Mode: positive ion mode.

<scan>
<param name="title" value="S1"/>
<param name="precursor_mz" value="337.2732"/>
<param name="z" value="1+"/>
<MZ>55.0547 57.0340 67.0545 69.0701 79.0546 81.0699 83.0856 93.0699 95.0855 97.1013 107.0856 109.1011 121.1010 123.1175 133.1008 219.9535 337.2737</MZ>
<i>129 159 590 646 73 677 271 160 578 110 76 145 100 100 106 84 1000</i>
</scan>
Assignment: The ion is C21H37O3+. RT 343 s.

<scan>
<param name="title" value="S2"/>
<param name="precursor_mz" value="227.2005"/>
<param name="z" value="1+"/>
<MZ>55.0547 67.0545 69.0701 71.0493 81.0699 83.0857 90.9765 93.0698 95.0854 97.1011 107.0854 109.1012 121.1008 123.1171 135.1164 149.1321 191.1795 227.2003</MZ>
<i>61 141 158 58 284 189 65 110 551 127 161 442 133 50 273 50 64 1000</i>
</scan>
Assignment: C14H27O2+; most likely C14H26O2 as [M+H]+. No structure assigned. RT 350 s.
Candidates for C14H26O2 [M+H]+, with the chance of each: oxacyclopentadecan-8-one, O=C1CCCCCCCOCCCCCC1, p=6% | 14-hydroxytetradec-9-en-2-one, CC(=O)CCCCCCC=CCCCCO, p=5% | tetradeca-5,9-diene-1,14-diol, OCCCCC=CCCC=CCCCCO, p=4% | something else, p=85%

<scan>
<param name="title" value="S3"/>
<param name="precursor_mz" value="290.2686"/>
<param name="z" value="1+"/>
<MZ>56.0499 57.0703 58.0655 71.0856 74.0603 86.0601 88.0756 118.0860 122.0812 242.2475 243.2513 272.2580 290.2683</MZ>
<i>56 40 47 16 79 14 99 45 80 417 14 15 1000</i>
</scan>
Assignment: C16H36NO3+; most likely C16H35NO3 as [M+H]+. No structure assigned. Likely class: Organonitrogen compounds. RT 303 s.
Candidates for C16H35NO3 [M+H]+, with the chance of each: N,N-bis(2-hydroxyethyl)dodecan-1-amine oxide, CCCCCCCCCCCC[N+]([O-])(CCO)CCO, p=49% | something else, p=51%

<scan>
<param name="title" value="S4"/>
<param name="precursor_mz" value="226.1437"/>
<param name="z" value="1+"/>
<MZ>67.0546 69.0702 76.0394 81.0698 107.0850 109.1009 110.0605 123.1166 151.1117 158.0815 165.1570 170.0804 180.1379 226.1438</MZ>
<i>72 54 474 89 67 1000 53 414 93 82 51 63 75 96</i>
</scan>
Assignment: The ion is C12H20NO3+. Likely class: Carboxylic acids and derivatives. RT 154 s.

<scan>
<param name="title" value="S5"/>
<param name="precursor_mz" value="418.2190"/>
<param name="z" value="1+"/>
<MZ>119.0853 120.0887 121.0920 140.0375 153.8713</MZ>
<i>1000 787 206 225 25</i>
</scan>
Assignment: Not annotated. RT 334 s.

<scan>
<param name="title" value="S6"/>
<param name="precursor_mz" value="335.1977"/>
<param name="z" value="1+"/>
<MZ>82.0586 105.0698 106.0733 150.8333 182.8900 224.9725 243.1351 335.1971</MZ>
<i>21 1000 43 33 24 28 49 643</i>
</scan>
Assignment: C19H23N6+; most likely C19H22N6 as [M+H]+. No structure assigned. RT 276 s.
Candidates for C19H22N6 [M+H]+, with the chance of each: 2-N,4-N-bis(2-phenylethyl)-1,3,5-triazine-2,4,6-triamine, Nc1nc(NCCc2ccccc2)nc(NCCc2ccccc2)n1, p=5% | Cc1ccccc1CNc1nc(N)nc(NCc2ccccc2C)n1 (in silico), p=5% | Cc1ccc(CNc2nc(N)nc(NCc3ccc(C)cc3)n2)cc1 (in silico), p=3% | something else, p=87%

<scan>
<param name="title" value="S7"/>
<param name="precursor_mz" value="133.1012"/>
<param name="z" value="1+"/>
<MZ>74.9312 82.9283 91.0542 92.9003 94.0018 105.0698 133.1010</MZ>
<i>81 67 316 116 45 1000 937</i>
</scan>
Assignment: The ion is C10H13+. RT 225 s.

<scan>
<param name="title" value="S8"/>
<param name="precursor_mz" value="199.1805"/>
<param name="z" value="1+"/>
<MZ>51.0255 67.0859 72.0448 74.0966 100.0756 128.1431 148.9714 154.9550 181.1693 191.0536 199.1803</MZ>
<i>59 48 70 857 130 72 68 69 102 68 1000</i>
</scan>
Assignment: C11H23N2O+; most likely C11H22N2O as [M+H]+. No structure assigned. Likely class: Organic carbonic acids and derivatives. RT 223 s.
Candidates for C11H22N2O [M+H]+, with the chance of each: 3-cyclohexyl-1,1-diethylurea, CCN(CC)C(=O)NC1CCCCC1, p=20% | something else, p=80%

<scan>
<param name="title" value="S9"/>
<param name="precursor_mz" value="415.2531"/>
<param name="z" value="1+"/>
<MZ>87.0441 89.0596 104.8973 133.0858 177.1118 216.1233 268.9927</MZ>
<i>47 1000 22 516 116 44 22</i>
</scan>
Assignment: Best structure, with high confidence: Nonaethylene glycol, OCCOCCOCCOCCOCCOCCOCCOCCOCCO (C18H38O10, [M+H]+). Likely class: Organooxygen compounds. RT 158 s.
Candidates for C18H38O10 [M+H]+, with the chance of each: Nonaethylene glycol, OCCOCCOCCOCCOCCOCCOCCOCCOCCO, p=92% | something else, p=8%

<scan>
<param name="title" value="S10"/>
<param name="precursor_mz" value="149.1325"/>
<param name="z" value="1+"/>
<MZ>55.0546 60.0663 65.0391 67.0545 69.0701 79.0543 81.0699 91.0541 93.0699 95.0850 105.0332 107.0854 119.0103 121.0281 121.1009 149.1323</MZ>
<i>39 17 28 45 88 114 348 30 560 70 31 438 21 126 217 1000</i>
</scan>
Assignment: The ion is C11H17+. RT 271 s.

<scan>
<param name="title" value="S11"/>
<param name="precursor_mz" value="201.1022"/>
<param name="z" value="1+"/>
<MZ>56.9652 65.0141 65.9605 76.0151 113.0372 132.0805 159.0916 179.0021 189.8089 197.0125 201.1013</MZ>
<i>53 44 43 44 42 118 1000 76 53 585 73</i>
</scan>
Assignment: The ion is C12H13N2O+. RT 178 s.
Candidates for C12H12N2O [M+H]+, with the chance of each: 1-(2,4-dihydro-1H-pyrrolo[2,3-b]indol-3-yl)ethanone, CC(=O)N1CCc2c1[nH]c1ccccc21, p=13% | N-(5-aminonaphthalen-1-yl)acetamide, CC(=O)Nc1cccc2c(N)cccc12, p=8% | something else, p=79%

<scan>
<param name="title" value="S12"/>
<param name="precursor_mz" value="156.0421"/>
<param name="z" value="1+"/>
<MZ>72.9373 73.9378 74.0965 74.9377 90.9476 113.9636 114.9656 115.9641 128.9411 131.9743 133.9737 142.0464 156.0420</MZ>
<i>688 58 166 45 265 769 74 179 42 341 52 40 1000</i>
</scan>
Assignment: No annotation. RT 128 s.

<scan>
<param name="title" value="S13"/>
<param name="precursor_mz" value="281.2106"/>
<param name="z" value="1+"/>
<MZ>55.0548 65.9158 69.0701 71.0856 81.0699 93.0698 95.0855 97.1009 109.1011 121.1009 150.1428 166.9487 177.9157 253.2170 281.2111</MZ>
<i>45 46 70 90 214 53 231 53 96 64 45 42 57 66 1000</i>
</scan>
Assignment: The ion is C17H29O3+. RT 323 s.

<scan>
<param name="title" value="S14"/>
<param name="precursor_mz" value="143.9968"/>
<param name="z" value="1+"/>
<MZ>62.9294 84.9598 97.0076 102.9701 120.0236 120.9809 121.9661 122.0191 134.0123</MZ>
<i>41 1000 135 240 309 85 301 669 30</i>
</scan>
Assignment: Unknown. RT 199 s.

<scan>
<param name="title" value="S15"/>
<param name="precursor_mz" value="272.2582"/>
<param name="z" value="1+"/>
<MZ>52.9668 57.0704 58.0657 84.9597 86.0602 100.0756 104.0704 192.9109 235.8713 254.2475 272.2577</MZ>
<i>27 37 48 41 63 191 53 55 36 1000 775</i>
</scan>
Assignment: C16H34NO2+; most likely C16H33NO2 as [M+H]+. No structure assigned. RT 308 s.
Candidates for C16H33NO2 [M+H]+, with the chance of each: CCCCCCCCCCCCN1CCOC(O)C1 (in silico), p=11% | something else, p=89%

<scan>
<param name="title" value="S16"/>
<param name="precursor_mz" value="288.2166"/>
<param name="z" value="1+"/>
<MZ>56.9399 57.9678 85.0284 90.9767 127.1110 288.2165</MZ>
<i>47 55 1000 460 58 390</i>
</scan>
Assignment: The ion is C15H30NO4+. Likely class: Fatty Acyls. RT 234 s.

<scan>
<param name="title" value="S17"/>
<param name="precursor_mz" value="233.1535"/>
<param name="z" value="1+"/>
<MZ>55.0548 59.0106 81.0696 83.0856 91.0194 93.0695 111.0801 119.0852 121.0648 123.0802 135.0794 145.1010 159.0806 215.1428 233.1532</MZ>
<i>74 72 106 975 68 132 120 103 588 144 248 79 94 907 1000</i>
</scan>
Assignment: The ion is C15H21O2+. RT 302 s.

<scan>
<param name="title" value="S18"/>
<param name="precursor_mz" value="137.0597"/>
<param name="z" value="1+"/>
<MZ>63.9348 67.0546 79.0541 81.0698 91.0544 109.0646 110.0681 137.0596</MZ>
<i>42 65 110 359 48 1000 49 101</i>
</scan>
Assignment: The ion is C8H9O2+. RT 166 s.

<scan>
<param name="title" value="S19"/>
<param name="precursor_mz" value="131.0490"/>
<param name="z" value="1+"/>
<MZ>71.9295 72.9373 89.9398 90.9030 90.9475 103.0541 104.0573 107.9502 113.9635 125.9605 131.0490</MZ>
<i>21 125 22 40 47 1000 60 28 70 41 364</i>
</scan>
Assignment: The ion is C9H7O+. RT 185 s.
Candidates for C9H8O2 [M+H-H2O]+, with the chance of each: Cinnamic acid, O=C(O)C=Cc1ccccc1, p=14% | something else, p=86%

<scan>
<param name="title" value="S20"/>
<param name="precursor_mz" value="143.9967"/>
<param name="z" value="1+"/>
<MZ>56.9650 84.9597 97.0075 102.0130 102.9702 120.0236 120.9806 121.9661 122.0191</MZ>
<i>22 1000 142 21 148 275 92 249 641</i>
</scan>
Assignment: Not annotated. RT 169 s.

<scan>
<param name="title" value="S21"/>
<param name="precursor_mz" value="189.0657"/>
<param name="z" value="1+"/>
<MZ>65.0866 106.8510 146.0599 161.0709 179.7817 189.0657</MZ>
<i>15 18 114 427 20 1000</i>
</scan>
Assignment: C10H9N2O2+; most likely C10H8N2O2 as [M+H]+. No structure assigned. RT 161 s.

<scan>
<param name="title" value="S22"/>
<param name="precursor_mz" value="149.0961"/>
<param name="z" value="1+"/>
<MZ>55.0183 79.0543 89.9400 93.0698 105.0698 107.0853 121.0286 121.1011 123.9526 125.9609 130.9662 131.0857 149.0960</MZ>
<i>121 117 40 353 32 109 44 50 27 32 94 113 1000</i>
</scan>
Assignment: The ion is C10H13O+. RT 176 s.

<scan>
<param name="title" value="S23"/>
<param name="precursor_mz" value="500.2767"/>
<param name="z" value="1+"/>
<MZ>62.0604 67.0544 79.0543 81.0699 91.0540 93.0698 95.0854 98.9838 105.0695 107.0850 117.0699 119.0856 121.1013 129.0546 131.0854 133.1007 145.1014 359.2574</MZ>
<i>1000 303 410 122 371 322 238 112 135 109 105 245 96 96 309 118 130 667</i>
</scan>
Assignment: Lipid: LPE 20:5 (C25H42NO7P, [M+H]+). The chain is known only by its carbons and double bonds. RT 342 s.

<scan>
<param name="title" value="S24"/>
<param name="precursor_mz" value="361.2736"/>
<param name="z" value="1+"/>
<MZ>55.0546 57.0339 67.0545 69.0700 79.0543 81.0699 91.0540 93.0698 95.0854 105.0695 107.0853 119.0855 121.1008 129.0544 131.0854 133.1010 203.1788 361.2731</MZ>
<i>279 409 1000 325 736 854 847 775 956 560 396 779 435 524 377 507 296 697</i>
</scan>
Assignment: The ion is C23H37O3+. RT 345 s.

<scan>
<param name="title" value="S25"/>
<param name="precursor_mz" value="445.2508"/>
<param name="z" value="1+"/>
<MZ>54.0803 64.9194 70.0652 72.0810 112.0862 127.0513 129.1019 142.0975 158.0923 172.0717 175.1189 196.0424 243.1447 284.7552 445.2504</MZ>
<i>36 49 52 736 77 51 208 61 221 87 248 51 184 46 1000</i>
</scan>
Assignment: C17H33N8O6+; most likely C17H32N8O6 as [M+H]+. No structure assigned. Likely class: Polypeptides. RT 157 s.

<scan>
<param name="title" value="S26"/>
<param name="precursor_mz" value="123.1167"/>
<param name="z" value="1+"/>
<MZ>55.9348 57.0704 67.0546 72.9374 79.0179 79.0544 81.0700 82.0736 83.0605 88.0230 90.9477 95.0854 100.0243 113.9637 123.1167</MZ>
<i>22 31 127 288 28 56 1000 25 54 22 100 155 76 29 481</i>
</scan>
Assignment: The ion is C9H15+. RT 225 s.

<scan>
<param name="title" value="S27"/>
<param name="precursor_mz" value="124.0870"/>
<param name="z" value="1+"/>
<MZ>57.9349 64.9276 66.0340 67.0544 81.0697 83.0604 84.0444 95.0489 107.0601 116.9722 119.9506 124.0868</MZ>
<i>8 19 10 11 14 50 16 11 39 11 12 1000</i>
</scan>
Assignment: The ion is C6H10N3+. Likely class: Diazines. RT 222 s.

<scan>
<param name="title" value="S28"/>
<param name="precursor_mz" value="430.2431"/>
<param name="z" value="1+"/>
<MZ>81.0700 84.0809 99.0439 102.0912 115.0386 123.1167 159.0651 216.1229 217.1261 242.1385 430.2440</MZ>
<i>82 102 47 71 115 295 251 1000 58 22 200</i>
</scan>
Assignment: The ion is C21H36NO8+. Likely class: Carboxylic acids and derivatives. RT 186 s.

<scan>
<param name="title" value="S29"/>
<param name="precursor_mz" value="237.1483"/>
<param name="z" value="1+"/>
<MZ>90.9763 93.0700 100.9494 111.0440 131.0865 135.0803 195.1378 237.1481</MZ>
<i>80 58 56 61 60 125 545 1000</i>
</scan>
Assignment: The ion is C14H21O3+. RT 301 s.
Candidates for C14H20O3 [M+H]+, with the chance of each: CCCCC1=C2C(CCC2OC(C)=O)CC1=O, p=16% | (1-hex-1-ynyl-2-oxocyclohexyl) acetate, CCCCC#CC1(OC(C)=O)CCCCC1=O, p=11% | (4-hexyl-3-hydroxyphenyl) acetate, CCCCCCc1ccc(OC(C)=O)cc1O, p=9% | something else, p=64%

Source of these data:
Sample origin: Mus musculus
Mass spectrometer: Q Exactive
Time: day 64
Strain: C57BL/6N
Setting: chronic disruption of rhythms
Method: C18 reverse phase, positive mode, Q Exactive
Social defeat: no (home cage control)
Latitude and longitude as deposited: 40.10 N, 107.25 W
Treatment: vehicle (borate-buffered saline)
Material: blood plasma
Dataset: ONR Primary - plasma
MassIVE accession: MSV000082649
